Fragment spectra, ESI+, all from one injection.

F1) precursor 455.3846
81.0705   0.03 = C6H9+
83.0862   0.02 = C6H11+
88.0762   0.03 = C4H10NO+
95.0861   0.04 = C7H11+
112.0760   0.06 = C6H10NO+
114.0551   0.02 = C5H8NO2+
116.0709   0.48 = C5H10NO2+
158.0812   0.19 = C7H12NO3+
378.2999   0.09 = C23H40NO3+ (loss of C3H11NO)
396.3109   0.24 = C23H42NO4+ (loss of C3H9N)
455.3844   1.00 = precursor
Identity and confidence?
Ion formula C26H51N2O4+; adduct and structure open. Likely class: Carboxylic acids and derivatives. Observed at 341 s.

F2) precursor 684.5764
115.0869   0.20
144.1019   0.19 = C7H14NO2+
162.1125   0.05 = C7H16NO3+
236.1493   0.97 = C10H22NO5+
428.3369   0.10 = C24H46NO5+
442.3537   0.10 = C25H48NO5+
446.3439   0.15
456.3687   0.11 = C26H50NO5+
460.3598   0.15
474.3787   0.22 = C26H52NO6+
684.5772   1.00 = precursor
Annotation?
[M+H]+ of DGTS 30:0, C40H77NO7 (rule-based lipid annotation). Observed at 362 s.

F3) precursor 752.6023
81.0705   0.36 = C6H9+
83.0862   0.14 = C6H11+
93.0706   0.07 = C7H9+
95.0861   0.37 = C7H11+
97.1017   0.14 = C7H13+
100.0764   0.07 = C5H10NO+
104.1074   0.10 = C5H14NO+
107.0860   0.08 = C8H11+
109.1016   0.22 = C8H13+
111.1169   0.07 = C8H15+
116.0710   0.07 = C5H10NO2+
118.0866   0.35 = C5H12NO2+
121.1015   0.08
123.1171   0.16
135.1168   0.07
144.1021   0.19 = C7H14NO2+
236.1494   0.99 = C10H22NO5+
252.1441   1.00 = C10H22NO6+
279.2319   0.21 = C18H31O2+
454.3885   0.07 = C27H52NO4+
456.3701   0.07 = C26H50NO5+
470.3411   0.16
474.3776   0.10
488.3577   0.12 = C26H50NO7+
498.3788   0.24 = C28H52NO6+
500.3955   0.14 = C28H54NO6+
516.3894   0.38 = C28H54NO7+
734.5944   0.21 = C44H80NO7+ (loss of H2O)
Identity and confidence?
Level 4: C44H81NO8 | [M+H]+. Observed at 366 s.

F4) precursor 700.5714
79.0548   0.05 = C6H7+
81.0705   0.79 = C6H9+
83.0862   0.47 = C6H11+
85.1018   0.07 = C6H13+
93.0703   0.07 = C7H9+
95.0861   1.00 = C7H11+
97.1017   0.58 = C7H13+
107.0858   0.06 = C8H11+
109.1016   0.60 = C8H13+
111.1172   0.31 = C8H15+
119.0858   0.05 = C9H11+
121.1015   0.14
123.1171   0.34
125.1327   0.10 = C9H17+
133.1013   0.08 = C10H13+
135.1167   0.13
137.1325   0.18 = C10H17+
139.1116   0.05 = C9H15O+
147.1166   0.08 = C11H15+
149.1325   0.08 = C11H17+
151.1484   0.11 = C11H19+
161.1329   0.09 = C12H17+
205.1949   0.10 = C15H25+
217.1952   0.23 = C16H25+
223.2055   0.14 = C15H27O+
235.2057   0.21 = C16H27O+
263.2733   0.09 = C19H35+
281.2843   0.12 = C19H37O+
What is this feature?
Formula C40H77NO8 ([M+H]+), rings plus double bonds: 3. No structure assigned. Observed at 369 s.

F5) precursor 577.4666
81.0705   0.60 = C6H9+
83.0862   0.65 = C6H11+
85.0655   0.06 = C5H9O+
85.1017   0.13 = C6H13+
95.0860   0.69 = C7H11+
97.0289   0.07 = C5H5O2+
97.1017   1.00 = C7H13+
109.1015   0.45 = C8H13+
111.1172   0.56 = C8H15+
123.1170   0.29
125.1327   0.22 = C9H17+
137.1326   0.17 = C10H17+
139.1483   0.05 = C10H19+
151.1483   0.07 = C11H19+
361.3830   0.14
379.3934   0.54 = C26H51O+ (loss of C6H14O7)
Identity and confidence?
[M+H]+ of C32H64O8: CC(O)CCCCCCCCCCCCCCCCCCCCCC(O)CCOC1OC(CO)C(O)C(O)C1O, or an isomer much like it. Likely class: Fatty Acyls. Observed at 385 s.
Ranked candidates for C32H64O8 [M+H]+: CC(O)CCCCCCCCCCCCCCCCCCCCCC(O)CCOC1OC(CO)C(O)C(O)C1O 0.39; something else 0.61

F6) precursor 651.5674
115.0869   1.00 = C5H11N2O+
116.0709   0.11 = C5H10NO2+
333.2901   0.06 = C21H37N2O+
351.3006   0.21 = C21H39N2O2+
352.2848   0.06 = C21H38NO3+
369.3114   0.11 = C21H41N2O3+
651.5677   0.20 = precursor
Annotation?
C39H75N2O5+; most likely C39H74N2O5 as [M+H]+. No structure assigned. Observed at 394 s.
Ranked candidates for C39H74N2O5 [M+H]+: CCCCCCCCC=CCCCCCCCC(=O)OC(CCCCCCCCCCCCC)CC(=O)NC(CCCN)C(=O)O (in silico) 0.09; CCCCCCCCC=CCCCCCCCC(=O)OC(CCCCCCCC)CCCCCCC(=O)NC(CCCN)C(=O)O 0.07; something else 0.84

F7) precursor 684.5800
115.0869   0.31
116.0711   0.04 = C5H10NO2+
116.0904   0.05
144.1020   0.16 = C7H14NO2+
162.1125   0.04 = C7H16NO3+
236.1493   0.87 = C10H22NO5+
365.3164   0.04
366.3209   0.06
428.3367   0.09 = C24H46NO5+
442.3529   0.08 = C25H48NO5+
446.3441   0.11
456.3686   0.11 = C26H50NO5+
460.3604   0.11
474.3785   0.21 = C26H52NO6+
684.5773   1.00 = precursor
Annotation?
C40H78NO7+; most likely C40H77NO7 as [M+H]+. No structure assigned. Likely class: Glycerolipids. Observed at 397 s.

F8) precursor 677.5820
95.0861   0.05 = C7H11+
115.0869   1.00 = C5H11N2O+
116.0709   0.11 = C5H10NO2+
359.3058   0.06 = C23H39N2O+
377.3164   0.21 = C23H41N2O2+
378.3002   0.06 = C23H40NO3+
395.3270   0.13 = C23H43N2O3+
677.5839   0.17 = precursor
Annotation?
C41H77N2O5+; most likely C41H76N2O5 as [M+H]+. No structure assigned. Likely class: Carboxylic acids and derivatives. Observed at 402 s.
Ranked candidates for C41H76N2O5 [M+H]+: CCCCCCCCC=CCCCCCCCC(=O)OC(C=CCCCCCCCC)CCCCCCC(=O)NC(CCCN)C(=O)O 0.06; CCCCCCCCC=CCCCCCCCC(=O)OC(CCCCCC=CCCCCCCCC)CC(=O)NC(CCCN)C(=O)O (in silico) 0.05; something else 0.89

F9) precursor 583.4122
81.0705   0.63 = C6H9+
91.0547   0.21
93.0704   0.55 = C7H9+
95.0860   0.59 = C7H11+
105.0703   0.51 = C8H9+
107.0859   0.53 = C8H11+
109.1016   0.72 = C8H13+
119.0858   1.00 = C9H11+
121.1014   0.54
123.1170   0.26
131.0857   0.32 = C10H11+
133.1013   0.62 = C10H13+
135.1167   0.31
143.0854   0.26 = C11H11+
145.1012   0.78 = C11H13+
147.1169   0.42 = C11H15+
157.1011   0.54 = C12H13+
159.1168   0.48 = C12H15+
169.1012   0.24 = C13H13+
171.1170   0.38 = C13H15+
173.1324   0.34 = C13H17+
175.1480   0.25 = C13H19+
183.1168   0.33 = C14H15+
185.1327   0.25 = C14H17+
197.1330   0.32 = C15H17+
209.1327   0.29 = C16H17+
278.2845   0.26
279.2873   0.35
What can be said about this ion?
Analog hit: Astaxanthin | CC(C=CC=C(C)C=CC1C(C)C(=O)C(=O)CC1(C)C)=CC=CC=C(C)C=CC=C(C)C=CC1C(C)C(=O)C(=O)CC1(C)C | [M+H]+ | delta -13.9793 | +H2 -O. So [M+H]+ of C40H54O3. Most simply a carbonyl reduced to CH2, position undetermined. The link is tentative. Observed at 409 s.

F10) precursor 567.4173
81.0705   0.45 = C6H9+
93.0704   0.47 = C7H9+
95.0861   0.58 = C7H11+
105.0703   0.59 = C8H9+
107.0860   0.53 = C8H11+
109.1016   0.55 = C8H13+
119.0858   1.00 = C9H11+
121.1014   0.64
123.1171   0.29
131.0858   0.28 = C10H11+
133.0649   0.62 = C9H9O+
133.1013   0.64 = C10H13+
135.1168   0.26
143.0856   0.27 = C11H11+
145.1012   0.68 = C11H13+
147.1170   0.44 = C11H15+
157.1014   0.56 = C12H13+
159.1168   0.38 = C12H15+
169.1011   0.22 = C13H13+
171.1170   0.34 = C13H15+
173.1325   0.32 = C13H17+
175.1483   0.22 = C13H19+
183.1170   0.28 = C14H15+
185.1326   0.23 = C14H17+
197.1325   0.35 = C15H17+
203.1433   0.33 = C14H19O+
205.1589   0.26 = C14H21O+
209.1328   0.27 = C16H17+
Identity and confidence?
Ion formula C40H55O2+; adduct and structure open. Likely class: Prenol lipids. Observed at 422 s.

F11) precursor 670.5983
115.0869   0.07
144.1020   0.09 = C7H14NO2+
162.1125   0.05 = C7H16NO3+
236.1492   0.13 = C10H22NO5+
446.3846   1.00 = C25H52NO5+
670.5977   0.79 = precursor
Best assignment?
Tentative composition C40H80NO6+. Observed at 429 s.

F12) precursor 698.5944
144.1019   0.18 = C7H14NO2+
162.1125   0.04 = C7H16NO3+
236.1493   0.98 = C10H22NO5+
442.3531   0.12 = C25H48NO5+
456.3680   0.14 = C26H50NO5+
460.3618   0.15
474.3780   0.28
488.3960   0.06 = C27H54NO6+
698.5920   1.00 = precursor
Which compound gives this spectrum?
Fragments are those of a DGTS or DGTA betaine lipid. Mass fits DGTS 31:0, C41H79NO7, as [M+H]+. Observed at 433 s.

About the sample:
Acquired on: Q Exactive
Run type: blank
Study: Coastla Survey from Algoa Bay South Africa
